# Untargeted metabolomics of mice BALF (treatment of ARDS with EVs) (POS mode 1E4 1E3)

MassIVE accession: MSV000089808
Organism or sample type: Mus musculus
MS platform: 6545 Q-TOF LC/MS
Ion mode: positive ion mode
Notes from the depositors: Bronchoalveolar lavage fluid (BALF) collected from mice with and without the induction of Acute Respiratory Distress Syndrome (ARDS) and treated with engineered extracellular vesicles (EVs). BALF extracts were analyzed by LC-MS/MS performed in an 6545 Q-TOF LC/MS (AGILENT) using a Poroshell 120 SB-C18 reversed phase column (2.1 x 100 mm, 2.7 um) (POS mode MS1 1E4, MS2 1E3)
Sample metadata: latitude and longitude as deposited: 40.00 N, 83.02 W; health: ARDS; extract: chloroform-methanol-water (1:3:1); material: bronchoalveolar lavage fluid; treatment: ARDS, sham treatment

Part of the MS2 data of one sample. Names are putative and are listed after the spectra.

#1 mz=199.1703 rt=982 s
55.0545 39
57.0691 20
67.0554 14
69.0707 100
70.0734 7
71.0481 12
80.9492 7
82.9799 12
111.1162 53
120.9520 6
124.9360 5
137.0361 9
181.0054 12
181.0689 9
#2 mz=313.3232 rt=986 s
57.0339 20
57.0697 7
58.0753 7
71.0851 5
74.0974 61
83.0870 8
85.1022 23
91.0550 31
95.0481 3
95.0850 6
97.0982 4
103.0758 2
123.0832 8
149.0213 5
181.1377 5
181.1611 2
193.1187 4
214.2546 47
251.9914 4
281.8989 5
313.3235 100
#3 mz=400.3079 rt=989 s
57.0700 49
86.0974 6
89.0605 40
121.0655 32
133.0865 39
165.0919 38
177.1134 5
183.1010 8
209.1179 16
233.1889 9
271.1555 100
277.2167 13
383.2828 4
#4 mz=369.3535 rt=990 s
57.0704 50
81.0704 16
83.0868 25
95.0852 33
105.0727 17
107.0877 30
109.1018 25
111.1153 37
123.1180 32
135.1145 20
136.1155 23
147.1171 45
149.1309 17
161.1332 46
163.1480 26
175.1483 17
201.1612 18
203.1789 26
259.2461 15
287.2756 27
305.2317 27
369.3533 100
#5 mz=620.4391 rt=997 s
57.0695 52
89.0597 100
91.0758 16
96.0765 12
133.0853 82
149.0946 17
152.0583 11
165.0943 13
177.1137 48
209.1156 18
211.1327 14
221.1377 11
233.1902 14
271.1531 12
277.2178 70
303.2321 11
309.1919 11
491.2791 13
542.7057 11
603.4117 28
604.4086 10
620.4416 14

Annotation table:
1 (199.1703): Ion formula C12H23O2+; adduct and structure open. Estimated probability 1.00.
Peak formulas, by exact mass: 111.1162 = C8H15+ (C4H8O2 lost) | 71.0481 = C4H7O+ | 69.0707 = C5H9+ | 67.0554 = C5H7+ | 57.0691 = C4H9+ | 55.0545 = C4H7+
Ranked candidates for C12H24O3 [M+H-H2O]+: CC(C)C(=O)OCC(C)(C)C(O)C(C)C: 0.16 | other: 0.84
2 (313.3232): Ion C19H41N2O+, likely [M+H]+ of C19H40N2O; structure open. Estimated probability 0.93.
Peak formulas, by exact mass: 313.3235 = precursor | 214.2546 = C14H32N+ (C5H9NO lost) | 95.0850 = C7H11+ | 95.0481 = C6H7O+ | 91.0550 = C7H7+ | 85.1022 = C6H13+ | 83.0870 = C6H11+ | 74.0974 = C4H12N+ | 71.0851 = C5H11+ | 57.0697 = C4H9+ | 57.0339 = C3H5O+
Ranked candidates for C19H40N2O [M+H]+: 1-butyl-3-tetradecylurea, CCCCCCCCCCCCCCNC(=O)NCCCC: 0.30 | other: 0.70
3 (400.3079): Ion formula C22H42NO5+; adduct and structure open. Likely class: Benzene and substituted derivatives. Estimated probability 1.00.
Peak formulas, by exact mass: 383.2828 = C22H39O5+ (NH3 lost) | 271.1555 = C14H23O5+ | 209.1179 = C12H17O3+ | 183.1010 = C10H15O3+ | 165.0919 = C10H13O2+ | 121.0655 = C8H9O+ | 57.0700 = C4H9+
4 (369.3535): Ion formula C27H45+; adduct and structure open.
Peak formulas, by exact mass: 369.3533 = precursor | 287.2756 = C21H35+ (C6H10 lost) | 203.1789 = C15H23+ | 175.1483 = C13H19+ | 163.1480 = C12H19+ | 161.1332 = C12H17+ | 147.1171 = C11H15+ | 123.1180 = C9H15+ | 109.1018 = C8H13+ | 95.0852 = C7H11+ | 83.0868 = C6H11+ | 81.0704 = C6H9+ | 57.0704 = C4H9+
5 (620.4391): Ion C32H62NO10+, likely [M+NH4]+ of C32H58O10; structure open.
Peak formulas, by exact mass: 620.4416 = precursor | 604.4086 = C31H58NO10+ (CH4 lost) | 603.4117 = C32H59O10+ (NH3 lost) | 309.1919 = C14H29O7+ | 303.2321 = C20H31O2+ | 277.2178 = C18H29O2+ | 271.1531 = C14H23O5+ | 233.1902 = C16H25O+ | 221.1377 = C10H21O5+ | 211.1327 = C12H19O3+ | 177.1137 = C8H17O4+ | 133.0853 = C6H13O3+ | 91.0758 = C4H11O2+ | 89.0597 = C4H9O2+ | 57.0695 = C4H9+
Ranked candidates for C32H58O10 [M+NH4]+: Igepal CA, CC(C)(C)CC(C)(C)c1ccc(OCCOCCOCCOCCOCCOCCOCCOCCOCCO)cc1: 0.48 | CCCCCCCCc1ccc(OCCOCCOCCOCCOCCOCCOCCOCCOCCO)cc1: 0.10 | other: 0.42
